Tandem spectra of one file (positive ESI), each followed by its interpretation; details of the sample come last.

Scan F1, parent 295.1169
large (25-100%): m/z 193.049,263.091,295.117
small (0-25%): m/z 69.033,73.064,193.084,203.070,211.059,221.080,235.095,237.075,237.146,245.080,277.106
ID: Composition C15H19O6+; not identified further. Confidence 1.00. Eluted at 6.8 min.
Fragment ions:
- 295.117 C15H19O6+ (precursor)
- 277.106 C15H17O5+
- 263.091 C14H15O5+
- 245.080 C14H13O4+
- 237.075 C12H13O5+
- 235.095 C13H15O4+
- 221.080 C12H13O4+
- 211.059 C10H11O5+
- 203.070 C12H11O3+
- 193.049 C10H9O4+
- 73.064 C4H9O+
- 69.033 C4H5O+

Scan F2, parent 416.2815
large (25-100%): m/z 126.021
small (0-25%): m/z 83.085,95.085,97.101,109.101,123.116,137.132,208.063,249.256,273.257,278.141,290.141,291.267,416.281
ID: Composition C22H42NO4S+; not identified further. Confidence 1.00. Eluted at 7.2 min.
Fragment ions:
- 416.281 C22H42NO4S+ (precursor)
- 291.267 C20H35O+
- 290.141 C13H24NO4S+
- 278.141 C12H24NO4S+
- 273.257 C20H33+
- 249.256 C18H33+
- 208.063 C7H14NO4S+
- 137.132 C10H17+
- 126.021 C2H8NO3S+
- 123.116 C9H15+
- 109.101 C8H13+
- 97.101 C7H13+
- 95.085 C7H11+
- 83.085 C6H11+

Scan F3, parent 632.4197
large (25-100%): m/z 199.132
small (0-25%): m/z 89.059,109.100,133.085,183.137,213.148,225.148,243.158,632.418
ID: Likely formula C29H58O13 ([M+NH4]+, ion C29H62NO13+). Confidence 0.92. Eluted at 7.4 min.
Fragment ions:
- 632.418 C29H62NO13+ (precursor)
- 213.148 C12H21O3+
- 199.132 C11H19O3+
- 133.085 C6H13O3+
- 89.059 C4H9O2+

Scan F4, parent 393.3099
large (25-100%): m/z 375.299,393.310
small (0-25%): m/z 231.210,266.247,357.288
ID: Composition C23H41N2O3+; not identified further. Confidence 0.99. Eluted at 7.6 min.
Fragment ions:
- 393.310 C23H41N2O3+ (precursor)
- 375.299 C23H39N2O2+
- 357.288 C23H37N2O+
- 266.247 C17H32NO+

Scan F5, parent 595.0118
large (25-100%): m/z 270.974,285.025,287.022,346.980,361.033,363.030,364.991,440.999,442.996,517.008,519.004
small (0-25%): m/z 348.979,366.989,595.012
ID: Unknown. Eluted at 8.6 min.

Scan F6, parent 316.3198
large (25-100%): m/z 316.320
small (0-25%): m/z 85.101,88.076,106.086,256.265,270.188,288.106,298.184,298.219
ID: Composition C19H42NO2+; not identified further. Confidence 1.00. Eluted at 8.6 min.
Fragment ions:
- 316.320 C19H42NO2+ (precursor)
- 85.101 C6H13+

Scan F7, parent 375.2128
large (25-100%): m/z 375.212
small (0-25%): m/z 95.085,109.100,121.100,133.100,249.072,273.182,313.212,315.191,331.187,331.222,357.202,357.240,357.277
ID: Likely formula C20H32O5 ([M+Na]+, ion C20H32NaO5+). Confidence 0.93. Eluted at 8.8 min.
Fragment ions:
- 375.212 C20H32NaO5+ (precursor)
- 357.202 C20H30NaO4+
- 331.222 C19H32NaO3+
- 331.187 C18H28NaO4+
- 315.191 C18H28NaO3+
- 313.212 C19H30NaO2+
- 273.182 C16H26NaO2+
- 249.072 C11H14NaO5+
- 133.100 C10H13+
- 121.100 C9H13+
- 109.100 C8H13+
- 95.085 C7H11+
Ranked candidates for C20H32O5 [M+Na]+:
- 0.15 Neorustmicin D, CCC1OC(=O)C(C)C(O)C(=O)CC(C)=CC(C)C(O)C(C)=CC1C
- 0.08 Narbonolide, CCC1OC(=O)C(C)C(=O)C(C)C(O)C(C)CC(C)C(=O)C=CC1C
- 0.07 Neorustmicin C, CCC1OC(=O)C(C)C(O)C(C)=CC(=O)CC(C)C(O)C(C)=CC1C
- 0.70 not listed

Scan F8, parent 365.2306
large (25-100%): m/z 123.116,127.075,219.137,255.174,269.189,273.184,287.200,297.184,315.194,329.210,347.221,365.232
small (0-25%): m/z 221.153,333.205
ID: Composition C21H33O5+; not identified further. Confidence 1.00. Eluted at 9.7 min.
Fragment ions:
- 365.232 C21H33O5+ (precursor)
- 347.221 C21H31O4+
- 333.205 C20H29O4+
- 329.210 C21H29O3+
- 315.194 C20H27O3+
- 297.184 C20H25O2+
- 287.200 C19H27O2+
- 273.184 C18H25O2+
- 269.189 C19H25O+
- 255.174 C18H23O+
- 221.153 C14H21O2+
- 219.137 C14H19O2+
- 127.075 C7H11O2+
- 123.116 C9H15+

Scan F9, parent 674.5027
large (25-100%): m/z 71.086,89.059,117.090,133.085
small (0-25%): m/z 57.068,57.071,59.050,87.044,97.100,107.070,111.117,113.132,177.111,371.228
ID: Likely formula C33H68O12 ([M+NH4]+, ion C33H72NO12+). Class: Organooxygen compounds. Confidence 0.94. Eluted at 9.7 min.
Fragment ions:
- 177.111 C8H17O4+
- 133.085 C6H13O3+
- 117.090 C6H13O2+
- 113.132 C8H17+
- 111.117 C8H15+
- 107.070 C4H11O3+
- 97.100 C7H13+
- 89.059 C4H9O2+
- 87.044 C4H7O2+
- 71.086 C5H11+
- 59.050 C3H7O+
- 57.071 C4H9+
Ranked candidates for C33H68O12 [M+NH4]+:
- 0.21 CCCCCCCCOCC(C)OCC(C)OCC(C)OCCOCCOCCOCCOCCOCCOCCOCCO (in silico)
- 0.04 CCCCCCCCCCCOCCOCCOCCOCCOCCOCCOCCOCCOCCOCCOCCO
- 0.75 not listed

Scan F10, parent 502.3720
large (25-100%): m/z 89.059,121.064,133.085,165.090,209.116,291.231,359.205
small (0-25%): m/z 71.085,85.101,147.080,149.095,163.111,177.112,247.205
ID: Composition C27H52NO7+; not identified further. Confidence 1.00. Eluted at 10.0 min.
Fragment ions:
- 359.205 C18H31O7+
- 247.205 C17H27O+
- 209.116 C12H17O3+
- 165.090 C10H13O2+
- 163.111 C11H15O+
- 149.095 C10H13O+
- 147.080 C10H11O+
- 121.064 C8H9O+
- 85.101 C6H13+
- 71.085 C5H11+

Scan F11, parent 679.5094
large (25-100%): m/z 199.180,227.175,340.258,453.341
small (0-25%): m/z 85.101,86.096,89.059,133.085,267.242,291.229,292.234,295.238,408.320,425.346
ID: Composition C36H67N6O6+; not identified further. Class: Carboxylic acids and derivatives. Confidence 0.99. Eluted at 10.4 min.
Fragment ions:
- 453.341 C24H45N4O4+
- 425.346 C23H45N4O3+
- 340.258 C18H34N3O3+
- 295.238 C17H31N2O2+
- 227.175 C12H23N2O2+
- 199.180 C11H23N2O+
- 86.096 C5H12N+

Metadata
Source given for the study: environmental samples
Mass spectrometer: LTQ Orbitrap Elite
Material: sea spray aerosol on filter
Data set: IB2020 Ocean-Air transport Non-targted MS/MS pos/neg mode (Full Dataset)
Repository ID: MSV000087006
